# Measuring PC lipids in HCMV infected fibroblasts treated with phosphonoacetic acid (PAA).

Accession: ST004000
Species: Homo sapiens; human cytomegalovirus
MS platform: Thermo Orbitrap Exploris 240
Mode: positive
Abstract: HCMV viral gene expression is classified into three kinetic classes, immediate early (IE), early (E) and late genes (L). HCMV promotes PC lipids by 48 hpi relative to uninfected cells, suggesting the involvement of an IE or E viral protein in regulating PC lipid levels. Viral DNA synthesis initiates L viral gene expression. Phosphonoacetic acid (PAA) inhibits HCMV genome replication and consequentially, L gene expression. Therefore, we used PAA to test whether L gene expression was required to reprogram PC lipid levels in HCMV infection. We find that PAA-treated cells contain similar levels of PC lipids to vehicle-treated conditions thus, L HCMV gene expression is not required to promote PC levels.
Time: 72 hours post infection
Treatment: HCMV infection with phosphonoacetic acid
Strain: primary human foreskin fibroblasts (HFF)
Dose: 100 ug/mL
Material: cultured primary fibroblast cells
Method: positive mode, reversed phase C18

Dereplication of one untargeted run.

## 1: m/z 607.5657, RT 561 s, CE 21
67.0542, 1% <C5H7+>
69.0699, 1% <C5H9+>
71.0855, 3% <C5H11+>
81.0699, 2% <C6H9+>
83.0855, 2% <C6H11+>
85.1012, 3% <C6H13+>
95.0855, 4% <C7H11+>
97.1011, 3% <C7H13+>
109.1011, 3% <C8H13+>
111.1168, 1% <C8H15+>
123.1168, 1% <C9H15+>
137.1324, 1% <C10H17+>
249.2578, 1% <C18H33+>
267.2682, 2% <C18H35O+>
495.2669, 1%
607.5649, 100% <C39H75O4+ precursor>
Call: The ion is C39H75O4+. Class: Glycerolipids. (p = 1.00)

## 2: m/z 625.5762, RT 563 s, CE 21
88.1122, 7%
341.3049, 27% <C21H41O3+>
607.5656, 100% <C39H75O4+ (loss of H2O)>
608.5707, 4%
Call: Best ion formula, uncertain: C39H77O5+.

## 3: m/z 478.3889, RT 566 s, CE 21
71.0857, 6% <C5H11+>
88.1121, 100% <C5H14N+>
203.0858, 12%
478.3890, 8% <C29H52NO4+ precursor>
Call: Best ion formula, uncertain: C29H52NO4+. (p = 0.73)

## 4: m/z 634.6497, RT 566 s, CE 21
97.1012, 1%
203.0850, 3%
266.2843, 30% <C18H36N+>
284.2947, 8% <C18H38NO+>
368.3886, 10% <C24H50NO+>
616.6388, 29% <C42H82NO+ (loss of H2O)>
617.6428, 2%
634.6492, 100% <C42H84NO2+ precursor>
Call: The ion is C42H84NO2+. (p = 1.00)

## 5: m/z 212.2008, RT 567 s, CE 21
55.9381, 1%
58.0650, 1% <C3H8N+>
60.0557, 1%
70.0651, 1% <C4H8N+>
72.0808, 3% <C4H10N+>
86.0964, 3% <C5H12N+>
93.8795, 1%
105.0197, 1%
112.1119, 3% <C7H14N+>
126.1275, 1% <C8H16N+ (loss of C5H10O)>
140.1433, 14% <C9H18N+ (loss of C4H8O)>
152.1433, 5% <C10H18N+ (loss of C3H8O)>
154.1590, 4% <C10H20N+ (loss of C3H6O)>
154.8207, 1%
170.1541, 2% <C10H20NO+ (loss of C3H6)>
212.2008, 100% <C13H26NO+ precursor>
Call: The ion is C13H26NO+. (p = 0.99)

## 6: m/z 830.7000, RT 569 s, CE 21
184.0733, 100% <C5H15NO4P+>
689.6461, 3%
830.7003, 86% <C48H97NO7P+ precursor>
Call: Level 3: PC O-40:1 | C48H96NO7P | [M+H]+. Only the total of carbons and double bonds is known.

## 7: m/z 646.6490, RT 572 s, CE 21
250.2531, 4% <C17H32N+>
252.2688, 5% <C17H34N+>
264.2686, 69% <C18H34N+>
278.2842, 7% <C19H36N+>
282.2786, 10% <C18H36NO+>
628.6392, 6% <C43H82NO+ (loss of H2O)>
646.6494, 100% <C43H84NO2+ precursor>
Call: The ion is C43H84NO2+. Class: Sphingolipids. (p = 1.00)

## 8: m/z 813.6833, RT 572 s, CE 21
184.0733, 100% <C5H15NO4P+>
185.0771, 3%
203.0849, 15% <C16H11+>
207.9979, 14%
606.5533, 4%
629.5485, 4%
813.6868, 52% <C47H94N2O6P+ precursor>
Call: Level 3: SM 42:2;O2 | C47H93N2O6P | [M+H]+.

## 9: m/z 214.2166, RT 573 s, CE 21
57.0700, 2% <C4H9+>
116.1319, 2%
123.1604, 2%
141.0005, 3%
154.1591, 34% <C10H20N+ (loss of C3H8O)>
158.0270, 8%
214.2167, 100% <C13H28NO+ precursor>
Call: C13H28NO+; most likely C13H27NO as [M+H]+. No structure assigned. (p = 0.94)

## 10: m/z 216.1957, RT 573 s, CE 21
70.1034, 7%
85.9222, 7%
126.1276, 14% <C8H16N+ (loss of C4H10O2)>
153.8448, 7%
182.7757, 7%
184.1696, 100% <C11H22NO+ (loss of CH4O)>
198.1854, 72% <C12H24NO+ (loss of H2O)>
216.1955, 63% <C12H26NO2+ precursor>
Call: C12H26NO2+; most likely C12H25NO2 as [M+H]+. No structure assigned. (p = 0.90)

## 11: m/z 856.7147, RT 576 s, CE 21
184.0733, 100% <C5H15NO4P+>
203.0851, 12% <C16H11+>
769.4761, 12%
856.7150, 90% <C50H99NO7P+ precursor>
Call: ether phosphatidylcholine; PC O-42:2; C50H98NO7P; [M+H]+. Only the total of carbons and double bonds is known.

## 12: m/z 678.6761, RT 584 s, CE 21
252.2682, 8% <C17H34N+>
264.2685, 85% <C18H34N+>
282.2790, 15% <C18H36NO+>
292.3001, 4%
396.4198, 4%
642.6535, 5% <C44H84NO+ (loss of 2 H2O)>
660.6646, 100% <C44H86NO2+ (loss of H2O)>
661.6683, 6%
678.6730, 12% <C44H88NO3+ precursor>
Call: Cer 18:1;O2/26:0, C44H87NO3, [M+H]+; ceramide by its class-specific fragments.

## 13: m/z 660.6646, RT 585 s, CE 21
252.2688, 8% <C17H34N+>
264.2684, 84% <C18H34N+>
282.2788, 13% <C18H36NO+>
642.6532, 7% <C44H84NO+ (loss of H2O)>
643.5859, 4%
660.6646, 100% <C44H86NO2+ precursor>
Call: The ion is C44H86NO2+. Class: Sphingolipids. (p = 1.00)

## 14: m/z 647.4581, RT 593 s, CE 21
347.1777, 1% <C20H28O3P+>
441.2918, 3%
591.3967, 1% <C38H56O3P+ (loss of C4H8)>
647.4584, 100% <C42H64O3P+ precursor>
Call: C42H64O3P+; most likely C42H63O3P as [M+H]+. No structure assigned. Class: Benzene and substituted derivatives. (p = 0.96).
Candidates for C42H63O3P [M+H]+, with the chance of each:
Irgafos 168, CC(C)(C)c1ccc(OP(Oc2ccc(C(C)(C)C)cc2C(C)(C)C)Oc2ccc(C(C)(C)C)cc2C(C)(C)C)c(C(C)(C)C)c1 (0.44)
tris(3,5-ditert-butylphenyl) phosphite, CC(C)(C)c1cc(OP(Oc2cc(C(C)(C)C)cc(C(C)(C)C)c2)Oc2cc(C(C)(C)C)cc(C(C)(C)C)c2)cc(C(C)(C)C)c1 (0.03)
other (0.53)

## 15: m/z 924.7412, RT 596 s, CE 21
184.0732, 100% <C5H15NO4P+>
924.7408, 100% <C54H103NO8P+ precursor>
Call: Fragments are those of a phosphatidylcholine. Mass fits PC 46:3, C54H102NO8P, as [M+H]+.

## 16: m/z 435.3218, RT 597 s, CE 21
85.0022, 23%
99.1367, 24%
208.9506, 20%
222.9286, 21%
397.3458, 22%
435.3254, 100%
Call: No annotation.

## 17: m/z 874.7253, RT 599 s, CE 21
184.0733, 100% <C5H15NO4P+>
185.0767, 4%
689.6431, 25% <C45H85O4+>
874.7282, 91% <C50H101NO8P+ precursor>
Call: Fragments are those of a phosphatidylcholine. Mass fits PC 42:0, C50H100NO8P, as [M+H]+. Only the total of carbons and double bonds is known.

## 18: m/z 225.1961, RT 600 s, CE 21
88.1123, 1% <C5H14N+>
100.1121, 6% <C6H14N+ from *NC1CCCCC1>
102.1277, 5% <C6H16N+>
103.0933, 1%
110.9609, 1%
117.0870, 1%
222.9622, 1%
225.1961, 100% <C13H25N2O+ precursor>
Call: Best structure, with high confidence: Dicyclohexylurea, O=C(NC1CCCCC1)NC1CCCCC1 (C13H24N2O, [M+H]+). Class: Organic carbonic acids and derivatives. (p = 0.91).
Candidates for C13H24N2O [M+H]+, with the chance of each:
Dicyclohexylurea, O=C(NC1CCCCC1)NC1CCCCC1 (0.91)
other (0.09)
